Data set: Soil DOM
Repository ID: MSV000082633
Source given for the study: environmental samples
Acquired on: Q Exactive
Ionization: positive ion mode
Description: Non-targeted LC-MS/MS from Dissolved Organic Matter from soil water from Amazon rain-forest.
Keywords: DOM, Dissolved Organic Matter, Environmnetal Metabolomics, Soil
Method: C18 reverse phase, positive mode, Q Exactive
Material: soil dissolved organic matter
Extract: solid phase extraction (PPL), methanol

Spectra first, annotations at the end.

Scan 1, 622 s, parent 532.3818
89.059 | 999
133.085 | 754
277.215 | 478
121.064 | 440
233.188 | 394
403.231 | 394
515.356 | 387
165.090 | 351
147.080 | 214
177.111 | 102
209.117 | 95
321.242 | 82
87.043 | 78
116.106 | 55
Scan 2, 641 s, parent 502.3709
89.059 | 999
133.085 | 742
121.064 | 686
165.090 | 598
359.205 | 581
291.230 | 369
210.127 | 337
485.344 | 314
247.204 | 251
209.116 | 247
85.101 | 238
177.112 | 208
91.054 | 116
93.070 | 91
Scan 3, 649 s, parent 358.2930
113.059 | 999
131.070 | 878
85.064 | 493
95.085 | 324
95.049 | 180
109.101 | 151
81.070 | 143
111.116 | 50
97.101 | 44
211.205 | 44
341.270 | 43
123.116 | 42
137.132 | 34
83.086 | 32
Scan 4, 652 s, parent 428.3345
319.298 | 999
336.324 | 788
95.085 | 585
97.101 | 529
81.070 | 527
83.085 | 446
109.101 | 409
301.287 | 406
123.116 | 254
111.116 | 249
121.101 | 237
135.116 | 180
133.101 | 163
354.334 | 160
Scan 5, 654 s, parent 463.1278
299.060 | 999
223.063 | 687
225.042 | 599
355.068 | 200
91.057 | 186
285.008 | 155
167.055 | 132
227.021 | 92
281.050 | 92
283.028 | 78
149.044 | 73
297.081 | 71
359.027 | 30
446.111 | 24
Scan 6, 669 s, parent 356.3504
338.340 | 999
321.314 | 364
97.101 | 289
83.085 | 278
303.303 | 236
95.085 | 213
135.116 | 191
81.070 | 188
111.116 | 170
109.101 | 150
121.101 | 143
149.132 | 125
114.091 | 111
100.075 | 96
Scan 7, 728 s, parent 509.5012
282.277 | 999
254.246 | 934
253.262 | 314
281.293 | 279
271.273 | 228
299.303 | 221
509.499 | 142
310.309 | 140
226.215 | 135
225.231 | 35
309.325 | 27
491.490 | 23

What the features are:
1 (532.3818): The ion is C28H54NO8+.
Assigned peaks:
515.356 C28H51O8+ (loss of NH3)
403.231 C20H35O8+ (loss of C8H19N)
277.215 C18H29O2+
233.188 C16H25O+
209.117 C12H17O3+
165.090 C10H13O2+
147.080 C10H11O+
121.064 C8H9O+
87.043 C4H7O2+
2 (502.3709): The ion is C27H52NO7+. (p = 1.00).
Assigned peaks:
485.344 C27H49O7+ (loss of NH3)
359.205 C18H31O7+ (loss of C9H21N)
247.204 C17H27O+
210.127 C15H16N+
209.116 C12H17O3+
165.090 C10H13O2+
121.064 C8H9O+
93.070 C7H9+
91.054 C7H7+
85.101 C6H13+
3 (358.2930): The ion is C20H40NO4+.
Assigned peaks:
211.205 C14H27O+ (loss of C6H13NO3)
131.070 C6H11O3+
123.116 C9H15+
113.059 C6H9O2+
111.116 C8H15+
109.101 C8H13+
97.101 C7H13+
95.085 C7H11+
95.049 C6H7O+
85.064 C5H9O+
81.070 C6H9+
4 (428.3345): The ion is C24H46NO5+.
Assigned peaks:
354.334 C22H44NO2+ (loss of C2H2O3)
336.324 C22H42NO+ (loss of C2H4O4)
319.298 C22H39O+ (loss of C2H7NO4)
301.287 C22H37+ (loss of C2H9NO5)
135.116 C10H15+
133.101 C10H13+
123.116 C9H15+
121.101 C9H13+
111.116 C8H15+
109.101 C8H13+
97.101 C7H13+
95.085 C7H11+
83.085 C6H11+
81.070 C6H9+
5 (463.1278): The ion is C23H22F3N2O3S+.
Assigned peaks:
299.060 C16H13NO3S+•
297.081 C20H10FN2+ (loss of C3H12F2O3S)
91.057 C4H11S+
6 (356.3504): The ion is C22H46NO2+. Class: Fatty Acyls. (p = 1.00).
Assigned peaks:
338.340 C22H44NO+ (loss of H2O)
321.314 C22H41O+ (loss of H2O + NH3)
303.303 C22H39+ (loss of 2 H2O + NH3)
149.132 C11H17+
135.116 C10H15+
121.101 C9H13+
114.091 C6H12NO+
111.116 C8H15+
109.101 C8H13+
100.075 C5H10NO+
97.101 C7H13+
95.085 C7H11+
83.085 C6H11+
81.070 C6H9+
7 (509.5012): C32H65N2O2+; most likely C32H64N2O2 as [M+H]+. No structure assigned. (p = 0.94).
Assigned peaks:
509.499 C32H65N2O2+ (precursor)
310.309 C20H40NO+ (loss of C12H25NO)
282.277 C18H36NO+
281.293 C18H37N2+
271.273 C16H35N2O+
254.246 C16H32NO+
253.262 C16H33N2+
226.215 C14H28NO+
Chance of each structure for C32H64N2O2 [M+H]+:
N-[2-(tetradecanoylamino)ethyl]hexadecanamide, CCCCCCCCCCCCCCCC(=O)NCCNC(=O)CCCCCCCCCCCCC 0.50
none of these 0.50
